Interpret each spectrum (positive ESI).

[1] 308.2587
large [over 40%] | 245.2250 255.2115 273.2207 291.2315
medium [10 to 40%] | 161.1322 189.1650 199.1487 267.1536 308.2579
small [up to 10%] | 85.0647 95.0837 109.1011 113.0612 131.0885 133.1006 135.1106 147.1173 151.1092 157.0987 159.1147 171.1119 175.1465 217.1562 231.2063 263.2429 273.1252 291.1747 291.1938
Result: Ion formula C19H34NO2+; adduct and structure open. Eluted at 86 s.

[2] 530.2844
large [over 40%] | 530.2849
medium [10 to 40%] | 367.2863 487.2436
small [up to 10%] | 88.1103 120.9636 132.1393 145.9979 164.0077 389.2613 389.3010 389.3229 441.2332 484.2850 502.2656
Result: Ion C24H46NNaO8P+, likely [M+Na]+ of C24H46NO8P; structure open. Eluted at 112 s.
Possible structures for C24H46NO8P [M+Na]+ (probability): CCCCCCCCC=CCCCCCCCC(=O)OCC(COP(=O)(O)OCCN)OC=O (in silico) (7%); CCCCCCCCC=CCCCCCCCC(=O)OC(COC=O)COP(=O)(O)OCCN (in silico) (5%); other (88%)

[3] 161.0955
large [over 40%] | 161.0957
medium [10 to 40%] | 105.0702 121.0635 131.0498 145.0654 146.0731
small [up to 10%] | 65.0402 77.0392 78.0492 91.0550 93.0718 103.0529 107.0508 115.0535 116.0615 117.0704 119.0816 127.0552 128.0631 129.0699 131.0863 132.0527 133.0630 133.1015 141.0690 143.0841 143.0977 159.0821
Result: Fragments: 145.0654 C10H9O+, 133.1015 C10H13+, 131.0498 C9H7O+, 105.0702 C8H9+. Ion formula C11H13O+; adduct and structure open. Eluted at 165 s.

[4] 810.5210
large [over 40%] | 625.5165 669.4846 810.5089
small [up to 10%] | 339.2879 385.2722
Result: Ion formula C44H77NO10P+; adduct and structure open. Eluted at 321 s.

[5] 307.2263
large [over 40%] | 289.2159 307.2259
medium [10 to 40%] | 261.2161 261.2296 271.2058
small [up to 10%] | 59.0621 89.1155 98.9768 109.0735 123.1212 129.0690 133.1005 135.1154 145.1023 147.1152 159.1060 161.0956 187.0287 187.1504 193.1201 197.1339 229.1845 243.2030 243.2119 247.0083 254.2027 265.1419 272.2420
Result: Ion formula C19H31O3+; adduct and structure open. Eluted at 49 s.
Possible structures for C19H30O3 [M+H]+ (probability): Oxandrolone, CC12COC(=O)CC1CCC1C2CCC2(C)C1CCC2(C)O (28%); CC1C(=O)CCC2(C)C1CCC1CC3CC12CCC3(O)CO (6%); 16-alpha-hydroxyandrosterone, CC12CCC3C(CCC4CC(O)CCC43C)C1CC(O)C2=O (6%); other (60%)

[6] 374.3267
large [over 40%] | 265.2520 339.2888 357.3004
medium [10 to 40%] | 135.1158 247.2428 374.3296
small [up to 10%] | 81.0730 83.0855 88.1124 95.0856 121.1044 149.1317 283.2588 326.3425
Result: Ion formula C21H44NO4+; adduct and structure open. Likely class: Glycerolipids. Eluted at 169 s.

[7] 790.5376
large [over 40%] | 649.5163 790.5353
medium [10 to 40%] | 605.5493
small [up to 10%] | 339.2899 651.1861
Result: Main product ions: 605.5493 C39H73O4+, 339.2899 C21H39O3+. [M+H]+ of PE 40:7, C45H76NO8P (rule-based lipid annotation). Sum composition; the individual chains are not resolved. Eluted at 380 s.

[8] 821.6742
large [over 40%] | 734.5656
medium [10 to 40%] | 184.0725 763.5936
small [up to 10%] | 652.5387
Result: Ion formula C45H94N2O8P+; adduct and structure open. Eluted at 406 s.

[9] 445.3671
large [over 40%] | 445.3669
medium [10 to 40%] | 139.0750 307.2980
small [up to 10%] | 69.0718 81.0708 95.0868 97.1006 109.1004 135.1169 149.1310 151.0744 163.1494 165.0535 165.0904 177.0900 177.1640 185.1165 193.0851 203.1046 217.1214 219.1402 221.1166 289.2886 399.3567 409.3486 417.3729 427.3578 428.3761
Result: Ion formula C29H49O3+; adduct and structure open. Eluted at 353 s.

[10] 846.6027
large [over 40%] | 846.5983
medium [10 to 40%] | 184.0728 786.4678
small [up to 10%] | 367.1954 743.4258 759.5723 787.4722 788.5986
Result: Precursor ion composition C49H85NO8P+; no structure assigned. Eluted at 395 s.

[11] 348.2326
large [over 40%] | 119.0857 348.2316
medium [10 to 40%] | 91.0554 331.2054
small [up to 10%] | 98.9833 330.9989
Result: Ion C24H30NO+, likely [M+NH4]+ of C24H26O; structure open. Eluted at 119 s.
Possible structures for C24H26O [M+NH4]+ (probability): 2,4-Bis(1-methyl-1-phenylethyl)phenol, CC(C)(c1ccccc1)c1ccc(O)c(C(C)(C)c2ccccc2)c1 (18%); 3,5-bis(2-phenylpropan-2-yl)phenol, CC(C)(c1ccccc1)c1cc(O)cc(C(C)(C)c2ccccc2)c1 (3%); other (79%)

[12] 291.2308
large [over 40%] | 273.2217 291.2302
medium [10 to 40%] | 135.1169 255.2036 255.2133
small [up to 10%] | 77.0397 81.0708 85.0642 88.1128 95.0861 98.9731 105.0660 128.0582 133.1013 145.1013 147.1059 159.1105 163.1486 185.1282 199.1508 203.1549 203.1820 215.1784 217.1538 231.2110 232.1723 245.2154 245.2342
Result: Ion formula C19H31O2+; adduct and structure open. Eluted at 80 s.
Possible structures for C19H30O2 [M+H]+ (probability): androst-5-en-3beta,17beta-diol, CC12CCC(O)CC1=CCC1C2CCC2(C)C(O)CCC12 (28%); 3-Hydroxyandrostan-16-one, CC12CCC3C(CCC4CC(O)CCC43C)C1CC(=O)C2 (7%); CC12CCC(=O)C1CCC1C2CCC2(C)C(O)CCC12C (3%); other (62%)

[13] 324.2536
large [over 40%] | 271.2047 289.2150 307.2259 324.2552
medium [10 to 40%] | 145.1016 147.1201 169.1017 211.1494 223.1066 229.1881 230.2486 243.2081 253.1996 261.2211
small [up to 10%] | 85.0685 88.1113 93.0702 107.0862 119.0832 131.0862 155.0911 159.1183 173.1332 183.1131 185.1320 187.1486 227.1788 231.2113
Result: Main product ions: 307.2259 C19H31O3+, 289.2150 C19H29O2+, 271.2047 C19H27O+, 261.2211 C18H29O+. Ion formula C19H34NO3+; adduct and structure open. Eluted at 55 s.
Possible structures for C19H30O3 [M+NH4]+ (probability): Oxandrolone, CC12COC(=O)CC1CCC1C2CCC2(C)C1CCC2(C)O (21%); CC12CC(O)C3C(CCC4CC(O)CCC43C)C1CCC2=O (6%); other (73%)

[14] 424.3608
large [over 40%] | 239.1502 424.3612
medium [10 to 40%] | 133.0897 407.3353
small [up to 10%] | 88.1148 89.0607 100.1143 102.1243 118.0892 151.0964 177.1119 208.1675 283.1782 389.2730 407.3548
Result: Ion formula C22H50NO6+; adduct and structure open. Eluted at 56 s.

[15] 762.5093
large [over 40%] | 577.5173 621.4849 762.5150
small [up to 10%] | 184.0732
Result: Precursor ion composition C43H73NO8P+; no structure assigned. Eluted at 335 s.

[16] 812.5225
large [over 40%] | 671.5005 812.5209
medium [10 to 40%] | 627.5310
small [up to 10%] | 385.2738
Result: [M+H]+ of PE 42:10, C47H74NO8P (rule-based lipid annotation). Only the total of carbons and double bonds is known. Eluted at 341 s.

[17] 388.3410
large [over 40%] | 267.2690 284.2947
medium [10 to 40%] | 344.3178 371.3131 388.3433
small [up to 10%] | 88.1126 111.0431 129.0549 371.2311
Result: Ion formula C22H46NO4+; adduct and structure open. Eluted at 327 s.

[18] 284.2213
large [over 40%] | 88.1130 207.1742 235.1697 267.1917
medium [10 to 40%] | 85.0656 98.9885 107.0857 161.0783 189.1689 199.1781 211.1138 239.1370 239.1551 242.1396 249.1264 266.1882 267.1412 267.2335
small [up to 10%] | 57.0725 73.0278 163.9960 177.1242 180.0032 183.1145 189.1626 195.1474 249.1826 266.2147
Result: Ion formula C16H30NO3+; adduct and structure open. Eluted at 60 s.
Possible structures for C16H26O3 [M+NH4]+ (probability): Juvabione, COC(=O)C1=CCC(C(C)CC(=O)CC(C)C)CC1 (30%); other (70%)

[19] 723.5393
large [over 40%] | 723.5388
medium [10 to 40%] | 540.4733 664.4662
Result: Ion C39H77N2NaO6P+, likely [M+Na]+ of C39H77N2O6P; structure open. Eluted at 320 s.

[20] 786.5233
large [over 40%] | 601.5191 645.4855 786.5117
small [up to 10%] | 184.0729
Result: [M+H]+ of PS 36:3, C42H76NO10P (rule-based lipid annotation). Sum composition; the individual chains are not resolved. Eluted at 323 s.

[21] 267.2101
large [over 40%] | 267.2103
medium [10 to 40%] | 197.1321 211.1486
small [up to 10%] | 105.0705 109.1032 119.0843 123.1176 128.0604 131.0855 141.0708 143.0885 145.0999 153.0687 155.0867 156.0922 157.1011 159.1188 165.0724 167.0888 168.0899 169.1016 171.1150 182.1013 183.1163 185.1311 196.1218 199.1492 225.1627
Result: Assigned ions: 211.1486 C16H19+, 197.1321 C15H17+, 185.1311 C14H17+. Ion formula C20H27+; adduct and structure open. Eluted at 161 s.

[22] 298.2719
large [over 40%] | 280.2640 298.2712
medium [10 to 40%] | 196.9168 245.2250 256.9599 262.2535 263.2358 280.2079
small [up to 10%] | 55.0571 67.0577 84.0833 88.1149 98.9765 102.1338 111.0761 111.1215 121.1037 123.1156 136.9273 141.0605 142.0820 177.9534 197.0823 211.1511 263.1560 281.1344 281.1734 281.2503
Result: Peaks explained: 280.2640 C18H34NO+, 245.2250 C18H29+. Ion formula C18H36NO2+; adduct and structure open. Eluted at 80 s.

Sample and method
Species: Mus musculus
Enos background: +/+
Health: diabetic
Genotype: db/db
Material: retina
Study: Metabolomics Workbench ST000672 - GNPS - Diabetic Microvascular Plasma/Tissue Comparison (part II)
Keywords: Metabolomics Workbench, ST000672, MS analysis
Repository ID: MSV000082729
